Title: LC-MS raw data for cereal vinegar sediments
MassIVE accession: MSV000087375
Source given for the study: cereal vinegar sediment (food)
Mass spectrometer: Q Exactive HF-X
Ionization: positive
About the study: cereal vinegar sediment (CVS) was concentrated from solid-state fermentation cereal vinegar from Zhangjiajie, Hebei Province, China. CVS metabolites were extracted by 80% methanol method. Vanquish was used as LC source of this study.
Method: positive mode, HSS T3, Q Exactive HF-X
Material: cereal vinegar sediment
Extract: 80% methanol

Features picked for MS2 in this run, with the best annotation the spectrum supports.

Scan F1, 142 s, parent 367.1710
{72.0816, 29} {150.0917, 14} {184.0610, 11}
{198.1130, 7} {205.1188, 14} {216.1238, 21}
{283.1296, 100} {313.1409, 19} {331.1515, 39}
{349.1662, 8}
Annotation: Likely formula C14H26N2O9 ([M+H]+, ion C14H27N2O9+). Class: Carboxylic acids and derivatives.
Fragment ions: 72.0816 C4H10N+; 150.0917 C9H12NO+; 184.0610 C8H10NO4+; 198.1130 C10H16NO3+; 205.1188 C8H17N2O4+; 216.1238 C10H18NO4+; 283.1296 C13H19N2O5+ (loss of CH8O4); 313.1409 C14H21N2O6+ (loss of 3 H2O); 331.1515 C14H23N2O7+ (loss of 2 H2O)

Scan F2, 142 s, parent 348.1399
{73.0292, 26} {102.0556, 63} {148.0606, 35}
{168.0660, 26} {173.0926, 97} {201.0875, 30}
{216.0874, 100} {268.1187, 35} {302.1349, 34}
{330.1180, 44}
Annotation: Best ion formula, uncertain: C13H22N3O8+.
Fragment ions: 73.0292 C3H5O2+; 102.0556 C4H8NO2+; 148.0606 C5H10NO4+; 168.0660 C8H10NO3+; 173.0926 C7H13N2O3+; 201.0875 C8H13N2O4+; 216.0874 C9H14NO5+; 302.1349 C12H20N3O6+ (loss of CH2O2)

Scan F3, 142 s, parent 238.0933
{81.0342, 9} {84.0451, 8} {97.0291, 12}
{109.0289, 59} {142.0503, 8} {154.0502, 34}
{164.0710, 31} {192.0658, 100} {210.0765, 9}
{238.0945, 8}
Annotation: Formula only (level 4): C9H11N5O3, [M+H]+.
Fragment ions: 81.0342 C5H5O+; 84.0451 C4H6NO+; 97.0291 C5H5O2+; 109.0289 C6H5O2+; 142.0503 C6H8NO3+ (loss of C3H4N4); 154.0502 C7H8NO3+ (loss of C2H4N4); 192.0658 C8H8N4O2+•; 238.0945 precursor

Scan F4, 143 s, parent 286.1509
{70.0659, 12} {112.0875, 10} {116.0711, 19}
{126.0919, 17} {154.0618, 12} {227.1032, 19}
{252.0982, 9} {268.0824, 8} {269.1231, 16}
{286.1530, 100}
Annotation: Best ion formula, uncertain: C11H20N5O4+.
Fragment ions: 70.0659 C4H8N+; 112.0875 C5H10N3+; 116.0711 C5H10NO2+; 126.0919 C7H12NO+; 154.0618 C6H8N3O2+; 227.1032 C10H15N2O4+ (loss of CH5N3); 286.1530 precursor

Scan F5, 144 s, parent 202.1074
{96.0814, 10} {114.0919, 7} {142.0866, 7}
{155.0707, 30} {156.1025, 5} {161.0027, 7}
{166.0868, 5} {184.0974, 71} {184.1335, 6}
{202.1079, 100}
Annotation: The ion is C9H16NO4+.
Fragment ions: 96.0814 C6H10N+; 114.0919 C6H12NO+ (loss of C3H4O3); 142.0866 C7H12NO2+ (loss of C2H4O2); 155.0707 C8H11O3+ (loss of CH5NO); 156.1025 C8H14NO2+ (loss of CH2O2); 166.0868 C9H12NO2+ (loss of 2 H2O); 184.0974 C9H14NO3+ (loss of H2O); 202.1079 precursor
